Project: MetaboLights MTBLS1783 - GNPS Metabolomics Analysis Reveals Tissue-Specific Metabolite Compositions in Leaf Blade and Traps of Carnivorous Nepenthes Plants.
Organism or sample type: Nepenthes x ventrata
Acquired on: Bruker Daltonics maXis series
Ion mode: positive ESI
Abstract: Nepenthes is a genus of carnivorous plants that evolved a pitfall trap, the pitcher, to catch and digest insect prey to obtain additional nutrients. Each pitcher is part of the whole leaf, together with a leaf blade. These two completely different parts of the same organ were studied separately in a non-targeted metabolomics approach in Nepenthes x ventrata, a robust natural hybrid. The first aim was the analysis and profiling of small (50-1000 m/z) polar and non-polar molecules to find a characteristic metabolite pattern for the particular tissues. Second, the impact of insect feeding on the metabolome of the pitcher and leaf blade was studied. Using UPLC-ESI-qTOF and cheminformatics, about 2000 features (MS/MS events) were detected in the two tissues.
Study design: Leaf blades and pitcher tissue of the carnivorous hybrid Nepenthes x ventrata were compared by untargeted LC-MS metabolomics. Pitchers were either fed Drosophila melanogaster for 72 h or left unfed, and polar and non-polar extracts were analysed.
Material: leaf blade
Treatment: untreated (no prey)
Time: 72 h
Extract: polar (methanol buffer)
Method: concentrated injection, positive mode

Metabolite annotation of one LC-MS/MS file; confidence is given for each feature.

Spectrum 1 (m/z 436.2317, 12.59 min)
58.0370 9
61.0280 21 C2H5O2+
78.0459 4
93.0345 6
107.0507 20
117.0539 100 C5H9O3+
118.0579 9
135.0805 72 C9H11O+
147.0764 6
153.0887 6
161.0978 7
171.0766 10
173.0915 13
192.1074 7
209.1162 60 C12H17O3+
210.1178 9
225.0764 6 C11H13O5+
228.0937 6
251.1261 24 C14H19O4+
252.1376 5
279.1392 7
341.1737 8 C21H25O4+ (C2H9NO3 lost)
ID: C23H34NO7+; most likely C23H30O7 as [M+NH4]+. No structure assigned. Class: Benzene and substituted derivatives.
Possible structures for C23H30O7 [M+NH4]+ (probability): CC(=O)OCC(O)COc1ccc(C(C)(C)c2ccc(OCC(O)CO)cc2)cc1 (in silico) (0.20) | CC(=O)OC(CO)COc1ccc(C(C)(C)c2ccc(OCC(O)CO)cc2)cc1 (in silico) (0.04) | not listed (0.76)

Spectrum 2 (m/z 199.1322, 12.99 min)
55.0540 27 C4H7+
57.0703 31 C4H9+
58.0742 6
72.9370 6
77.0389 5 C6H5+
85.0642 7 C5H9O+
95.0855 11 C7H11+
97.0650 7 C6H9O+
105.0463 6
105.0697 5 C8H9+ (C3H10O3 lost)
107.0856 11 C8H11+ (C3H8O3 lost)
109.0623 5
111.0437 100 C6H7O2+ (C5H12O lost)
112.0464 11
121.0639 7 C8H9O+ (C3H10O2 lost)
125.0586 35 C7H9O2+ (C4H10O lost)
134.1078 4
135.0806 11 C9H11O+ (C2H8O2 lost)
135.1171 14 C10H15+ (CH2O2 + H2O lost)
145.0989 5
153.1266 6 C10H17O+ (CH2O2 lost)
163.1092 10
ID: The ion is C11H19O3+.

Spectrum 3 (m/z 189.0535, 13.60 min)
65.0385 13
66.0411 2
77.0377 4
89.0379 37
90.0433 3
93.0322 2
103.0551 5
105.0685 13
115.0534 47 C9H7+ (C2H2O3 lost)
116.0576 5
121.0282 96 C7H5O2+ (C4H4O lost)
122.0316 7
131.0459 2
133.0647 23 C9H9O+ (C2O2 lost)
143.0483 5 C10H7O+ (CH2O2 lost)
144.0550 2
161.0591 95 C10H9O2+ (CO lost)
162.0617 13
171.0496 6
189.0543 100 C11H9O3+ precursor
ID: Level 3: C11H8O3 | [M+H]+ | Plumbagin or isomer | CC1=CC(=O)c2c(O)cccc2C1=O

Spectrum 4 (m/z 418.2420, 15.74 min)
55.0538 45 C4H7+
79.0534 5 C6H7+
83.0497 17 C5H7O+
101.0592 80 C5H9O2+
102.0620 6
111.0435 63 C6H7O2+
129.0539 74 C6H9O3+
130.0554 7
147.0638 14
183.1030 15 C13H13N+•
184.1030 5
201.1118 100 C10H17O4+
201.1368 6
202.1188 9
255.1588 8 C14H23O4+
273.1689 6 C14H25O5+
311.1454 6
329.1582 24 C16H25O7+ (C4H11NO lost)
330.1702 7 C19H24NO4+ (CH12O4 lost)
383.2040 6 C20H31O7+ (H2O + NH3 lost)
401.2169 95 C20H33O8+ (NH3 lost)
402.2191 9
ID: The ion is C20H36NO8+.

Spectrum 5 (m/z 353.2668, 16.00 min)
55.0540 29 C4H7+
67.0537 51 C5H7+
69.0690 21 C5H9+
79.0542 53 C6H7+
81.0702 76 C6H9+
91.0544 20 C7H7+
93.0695 30 C7H9+
95.0848 92 C7H11+
107.0848 21 C8H11+
109.1008 62 C8H13+
119.0871 19
121.1004 51 C9H13+
123.1154 36
131.0839 16
135.1165 23 C10H15+
145.1006 21 C11H13+
149.1339 16
163.1472 29 C12H19+
243.2091 18 C18H27+
261.2205 100 C18H29O+ (C3H8O3 lost)
335.2552 21
353.2676 20 C21H37O4+ precursor
ID: [M+H]+ of MG 18:3, C21H36O4.

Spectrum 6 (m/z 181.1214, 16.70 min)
51.9407 10
53.0383 11 C4H5+
55.0545 26 C4H7+
57.0700 100 C4H9+
58.0648 12
77.0381 17 C6H5+
78.9217 16
83.0484 23 C5H7O+ (C6H10O lost)
91.0521 13
93.0697 40 C7H9+ (C4H8O2 lost)
97.0627 17
105.0434 16
109.0634 16
111.0437 60 C6H7O2+ (C5H10 lost)
113.0582 24
119.0865 21
125.0588 25 C7H9O2+ (C4H8 lost)
135.1140 23
145.1012 25 C11H13+ (2 H2O lost)
148.0881 14 C10H12O+•
163.1089 28
181.1203 11 C11H17O2+ precursor
ID: The ion is C11H17O2+.

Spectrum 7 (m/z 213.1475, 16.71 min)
55.0550 24 C4H7+
57.0699 31 C4H9+
83.0497 7 C5H7O+
85.0652 7 C5H9O+
91.0535 15 C7H7+
93.0688 6 C7H9+
95.0850 7 C7H11+
97.0638 5 C6H9O+
105.0445 7
105.0702 7 C8H9+
107.0853 7 C8H11+
111.0440 100 C6H7O2+
112.0461 5
113.0605 5
125.0593 44 C7H9O2+ (C5H12O lost)
135.0803 6 C9H11O+ (C3H10O2 lost)
135.1166 16 C10H15+ (C2H6O3 lost)
145.1008 12 C11H13+ (CH8O3 lost)
153.1266 5 C10H17O+ (C2H4O2 lost)
163.1108 18 C11H15O+ (CH6O2 lost)
181.1212 22 C11H17O2+ (CH4O lost)
195.1354 6
ID: The ion is C12H21O3+.

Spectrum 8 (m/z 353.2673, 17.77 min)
55.0544 15 C4H7+
67.0546 35 C5H7+
79.0540 22 C6H7+
81.0700 100 C6H9+
82.0739 13
93.0694 49 C7H9+
95.0850 99 C7H11+
107.0851 30 C8H11+
109.1005 34 C8H13+
119.0861 15 C9H11+
121.1012 25 C9H13+
123.1177 20
133.1020 15
135.1169 29 C10H15+
149.1321 19 C11H17+
159.1157 13 C12H15+
175.1479 13 C13H19+
243.2093 25 C18H27+
261.2213 70 C18H29O+ (C3H8O3 lost)
262.2253 24
335.2570 17 C21H35O3+ (H2O lost)
353.2698 19 C21H37O4+ precursor
ID: [M+H]+ of MG 18:3, C21H36O4.

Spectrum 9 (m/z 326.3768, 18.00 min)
46.0649 4 C2H8N+
55.0538 1 C4H7+
57.0696 12 C4H9+
58.0489 1
58.0646 2 C3H8N+
59.0685 1
71.0851 2 C5H11+
85.1011 1 C6H13+
86.0965 1 C5H12N+
95.0846 1
171.1154 1
184.2101 1
186.2210 7 C12H28N+
187.2275 1
194.0031 1
196.7901 1
281.9107 1
285.8803 1
298.3732 1
321.8536 1
326.3771 100 C22H48N+ precursor
ID: Didecyl-dimethylammonium, CCCCCCCCCC[N+](C)(C)CCCCCCCCCC or a close isomer (C22H48N, [M]+). Class: Organonitrogen compounds.
Possible structures for C22H48N [M]+ (probability): Didecyl-dimethylammonium, CCCCCCCCCC[N+](C)(C)CCCCCCCCCC (0.90) | not listed (0.10)

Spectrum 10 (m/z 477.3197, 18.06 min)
69.0706 27 C5H9+
81.0709 13
83.0505 14
85.0653 21 C5H9O+
93.0707 16
95.0856 13 C7H11+
99.0802 13 C6H11O+
107.0856 12 C8H11+
123.0796 19 C8H11O+
123.1183 15
137.0589 13 C8H9O2+
159.0788 13
165.0523 17
167.0698 100 C9H11O3+
176.0860 11
191.0695 18 C11H11O3+
205.0824 16
219.0949 12
221.1874 19
303.0527 26
459.3108 29 C28H43O5+ (H2O lost)
477.3209 20 C28H45O6+ precursor
ID: The ion is C28H45O6+.

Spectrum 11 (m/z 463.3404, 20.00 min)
69.0705 8 C5H9+
81.0695 9 C6H9+
93.0692 11 C7H9+
95.0843 14
109.1032 10
121.0644 6 C8H9O+
127.1148 6
137.0583 11
137.1305 8
141.0554 11
165.0554 7
167.0701 100 C9H11O3+
168.0734 6
193.0864 8 C11H13O3+
205.0822 7
205.1156 8
207.1001 16 C12H15O3+
233.1158 10 C14H17O3+
427.3233 11
445.3317 22 C28H45O4+ (H2O lost)
446.3358 6
463.3420 9 C28H47O5+ precursor
ID: The ion is C28H47O5+.

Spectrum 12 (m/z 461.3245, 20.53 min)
55.0541 4 C4H7+
57.0698 4
69.0696 21 C5H9+
81.0697 4
93.0703 4 C7H9+
95.0860 6 C7H11+
107.0849 6 C8H11+
109.1028 6
123.1169 4
149.0622 3
151.0730 4
165.0536 9 C9H9O3+
167.0701 100 C9H11O3+
169.1036 3
181.0854 5 C10H13O3+
191.1077 4
203.1040 4
207.1040 7
279.2673 4 C19H35O+
425.3060 8 C28H41O3+ (2 H2O lost)
443.3118 6
461.3260 36 C28H45O5+ precursor
ID: The ion is C28H45O5+.

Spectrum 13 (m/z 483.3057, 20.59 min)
83.0866 5
85.0996 3
140.0434 5
165.0696 5 C13H9+
181.0804 6
187.0353 19 C9H8NaO3+
187.0836 5
188.0388 5
205.0457 4 C9H10NaO4+
283.1763 5
310.1434 4
319.1314 5
319.2601 66 C19H36NaO2+
320.2678 3
371.0187 4
375.2062 7
382.9036 3
391.1775 4
428.3224 4
441.7998 4
463.3358 5
483.3078 100 C28H44NaO5+ precursor
ID: The ion is C28H44NaO5+. Another ion of the same compound would help confirm this.

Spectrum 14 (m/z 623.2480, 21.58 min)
471.2199 8 C33H29NO2+•
473.1925 7
489.2256 10
490.1995 22 C32H28NO4+
491.2094 12 C30H27N4O3+
499.2005 7 C33H27N2O3+
507.2408 6 C33H33NO4+•
508.2504 8
509.2607 7
517.2221 25
518.2263 15 C29H32N3O6+
530.2276 6 C30H32N3O6+ (C5H3NO lost)
535.2324 16 C32H31N4O4+ (C3H4O3 lost)
545.2178 26 C33H29N4O4+ (C2H6O3 lost)
546.2247 11
549.2100 6 C32H29N4O5+ (C3H6O2 lost)
564.2338 12
565.2365 8
573.2180 13
591.2254 7 C34H31N4O6+ (CH4O lost)
605.2436 13
623.2506 100 C35H35N4O7+ precursor
ID: C35H35N4O7+; most likely C35H34N4O7 as [M+H]+. No structure assigned. Class: Tetrapyrroles and derivatives.
Possible structures for C35H34N4O7 [M+H]+ (probability): CCC1=C(C)c2cc3[nH]c(cc4nc(c5c6[nH]c(cc1n2)c(C)c6C(=O)C5(O)C(=O)OC)C(C=CC(=O)O)=C4C)c(C)c3C(C)O (in silico) (0.07) | CCC1=C(C)c2cc3nc(cc4[nH]c(c5c6[nH]c(cc1n2)c(C)c6C(=O)OC5=O)C(CCC(=O)OC)C4C)C(C)=C3C=CC(=O)O (0.05) | C=CC1=C(C)C2=NC1=CC1=NC(=CC3=NC4=C(C5=NC(=C2)C(C)C5CCC(=O)O)C(O)(C(=O)OC)OC(=O)C4=C3C)C(CC)=C1C (in silico) (0.04) | not listed (0.84)

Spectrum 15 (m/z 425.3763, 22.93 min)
57.0395 15
69.0692 16 C5H9+
79.0539 23 C6H7+
95.0855 90 C7H11+
105.0707 22
107.0847 47 C8H11+
108.0881 14
119.0836 40
123.1167 21 C9H15+
133.1027 42
135.1161 35 C10H15+
147.1157 15 C11H15+
149.1314 41 C11H17+
150.1355 37
173.1327 27 C13H17+
175.1474 24 C13H19+
177.1635 37 C13H21+
189.1638 37 C14H21+
203.1774 15
215.1773 18
407.3676 33 C30H47+ (H2O lost)
425.3759 100 C30H49O+ precursor
ID: The ion is C30H49O+.
Possible structures for C30H48O [M+H]+ (probability): Lupenone, C=C(C)C1CCC2(C)CCC3(C)C(CCC4C5(C)CCC(=O)C(C)(C)C5CCC43C)C12 (0.10) | C=C1C2=CCC3C(CCC4(C)C(C(C)CCC(=CC)C(C)C)CCC34)C2(C)CCC1O (0.04) | C=C(C)C1CCC2(C)C1CCC1(C)C2CCC2C3(C)CCC(=O)C(C)(C)C3CCC21C (0.04) | not listed (0.82)

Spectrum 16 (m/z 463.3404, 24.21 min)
55.0549 18 C4H7+
69.0704 13 C5H9+
83.0861 29 C6H11+
85.1004 16 C6H13+
95.0845 14 C7H11+
97.1017 16 C7H13+
99.0444 19 C5H7O2+
111.0785 12
123.0799 20 C8H11O+
134.9440 12
139.0391 37 C7H7O3+
141.0537 19 C7H9O3+
153.0544 21 C8H9O3+
181.0491 100 C9H9O4+
182.0513 28
237.1107 17 C13H17O4+
335.2251 24
417.3363 19 C27H45O3+ (CH2O2 lost)
427.3268 15
435.3444 45 C27H47O4+ (CO lost)
436.3518 14
463.3416 28 C28H47O5+ precursor
ID: The ion is C28H47O5+.

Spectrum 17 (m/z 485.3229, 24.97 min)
45.0347 9
59.0600 6
147.9658 4
157.0034 6
161.0040 7
161.0234 7 C9H5O3+
187.0990 5
193.0262 4
203.0305 65 C9H8NaO4+
221.0480 4
244.0497 5
257.0767 5 C13H14NaO4+
283.1714 4
285.1765 5
293.1393 5 C16H21O5+
305.2823 16
305.3397 4
307.1938 4
307.2855 4
308.1160 3
368.8164 5
485.3235 100 C28H46NaO5+ precursor
ID: The ion is C28H46NaO5+. Another ion of the same compound would help confirm this.

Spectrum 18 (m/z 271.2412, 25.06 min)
55.0541 32 C4H7+
67.0538 39 C5H7+
69.0706 46 C5H9+
79.0540 47 C6H7+
81.0701 58 C6H9+
91.0541 32 C7H7+
93.0689 33 C7H9+
95.0851 55 C7H11+
105.0686 79
107.0851 29 C8H11+
109.1019 34
123.1171 29 C9H15+
131.0844 27 C10H11+
133.1007 58 C10H13+
135.1158 25 C10H15+
137.1329 100 C10H17+
147.1161 47 C11H15+
149.1324 36 C11H17+
159.1177 24
175.1469 32 C13H19+ (C7H12 lost)
177.1640 36 C13H21+ (C7H10 lost)
271.2417 49 C20H31+ precursor
ID: The ion is C20H31+.

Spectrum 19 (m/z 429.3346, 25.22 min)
55.0544 6 C4H7+
57.0703 21 C4H9+
69.0702 36 C5H9+
71.0861 6 C5H11+
81.0705 6 C6H9+
83.0476 8
93.0717 6
95.0858 11 C7H11+
97.1027 12
109.1019 7 C8H13+
137.0595 19 C8H9O2+
151.0752 15 C9H11O2+
159.0822 5
161.0956 7 C11H13O+
165.0539 5 C9H9O3+
165.0927 6
167.0698 100 C9H11O3+
177.0879 7
217.1223 6 C14H17O2+
221.1167 10 C13H17O3+
249.1478 7 C15H21O3+
429.3344 8 C28H45O3+ precursor
ID: The ion is C28H45O3+.

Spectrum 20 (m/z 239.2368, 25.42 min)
55.0542 20 C4H7+
56.0417 11
57.0702 100 C4H9+
67.0540 33 C5H7+
68.0622 10
69.0699 22 C5H9+
71.0857 44 C5H11+
72.0881 9
79.0519 9
81.0691 18 C6H9+
81.0840 11
83.0856 25 C6H11+
85.1002 34 C6H13+
91.0588 14
95.0845 25 C7H11+
97.1025 9
107.0854 8 C8H11+
109.1001 17 C8H13+
168.0770 12
172.0152 8
210.0646 10
239.2345 10 C16H31O+ precursor
ID: The ion is C16H31O+. Class: Fatty Acyls.

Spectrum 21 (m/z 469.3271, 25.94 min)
88.0753 3
187.0361 100 C9H8NaO3+
188.0385 7
469.3293 96 C28H46NaO4+ precursor
ID: The ion is C28H46NaO4+. Another ion of the same compound would help confirm this.

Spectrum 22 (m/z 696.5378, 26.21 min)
83.0865 3
85.0271 6
94.0634 3
95.0865 2
96.0815 3
107.0849 6 C8H11+
121.1001 5 C9H13+
122.0930 3
123.1161 3
135.1151 4
233.2209 2
250.2533 15 C17H32N+
262.2523 100 C18H32N+
263.2562 15
272.2629 2
280.2617 5 C18H34NO+
504.4754 2
516.4735 14
517.4798 7 C31H65O5+
518.4946 6 C34H64NO2+
534.4855 5 C34H64NO3+
696.5399 54 C40H74NO8+ precursor
ID: C40H74NO8+; most likely C40H73NO8 as [M+H]+. No structure assigned. Class: Sphingolipids.

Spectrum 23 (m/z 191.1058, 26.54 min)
77.0380 23 C6H5+
79.0540 15 C6H7+
91.0545 25 C7H7+
103.0541 19 C8H7+ (C4H8O2 lost)
105.0441 9
105.0697 45 C8H9+ (C4H6O2 lost)
107.0494 11 C7H7O+ (C5H8O lost)
111.0449 21
115.0538 53 C9H7+ (C3H8O2 lost)
128.0624 24 C10H8+•
129.0685 13
133.0638 12 C9H9O+ (C3H6O lost)
135.0812 25
145.1010 16 C11H13+ (CH2O2 lost)
157.0659 10
161.0604 49
162.0624 12
163.1119 36 C11H15O+ (CO lost)
164.1160 9
173.0952 28 C12H13O+ (H2O lost)
176.0835 59 C11H12O2+•
191.1074 100 C12H15O2+ precursor
ID: The ion is C12H15O2+.

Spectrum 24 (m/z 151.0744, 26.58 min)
51.0228 13 C4H3+
53.0384 16 C4H5+ (C5H6O2 lost)
55.0554 27
67.0549 37 C5H7+ (C4H4O2 lost)
69.0336 18 C4H5O+ (C5H6O lost)
77.0394 20 C6H5+ (C3H6O2 lost)
79.0545 58 C6H7+ (C3H4O2 lost)
89.0377 13 C7H5+ (C2H6O2 lost)
93.0700 20 C7H9+ (C2H2O2 lost)
95.0472 11
95.0844 71 C7H11+ (C2O2 lost)
95.0983 16
103.0534 18 C8H7+ (CH4O2 lost)
105.0441 35
105.0569 11
107.0491 17 C7H7O+ (C2H4O lost)
108.0576 41 C7H8O+•
123.0809 69 C8H11O+ (CO lost)
124.0851 17
135.1046 15
136.0972 13
151.0763 100 C9H11O2+ precursor
ID: The ion is C9H11O2+.
Possible structures for C9H10O2 [M+H]+ (probability): 2-Ethyl-4-(2-furanyl)-2-propenal, CCC(C=O)=Cc1ccco1 (0.10) | 2-(furan-3-ylmethylidene)butanal, CCC(C=O)=Cc1ccoc1 (0.09) | 2-methyl-3-(3-methylfuran-2-yl)prop-2-enal, CC(C=O)=Cc1occc1C (0.05) | not listed (0.76)

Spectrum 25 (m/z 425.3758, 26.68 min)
57.0704 21 C4H9+
69.0704 61 C5H9+
89.0598 14
95.0848 27 C7H11+
97.1015 13 C7H13+
105.0682 22
107.0853 31 C8H11+
109.1000 53 C8H13+
121.1006 20 C9H13+
123.1188 29
133.1028 18
135.1166 28 C10H15+
149.1324 25 C11H17+
159.1203 22
161.1313 16 C12H17+
163.1468 24 C12H19+
213.1654 18
231.2124 16
269.2257 31 C20H29+
287.2365 26 C20H31O+
407.3664 27 C30H47+ (H2O lost)
425.3769 100 C30H49O+ precursor
ID: The ion is C30H49O+.
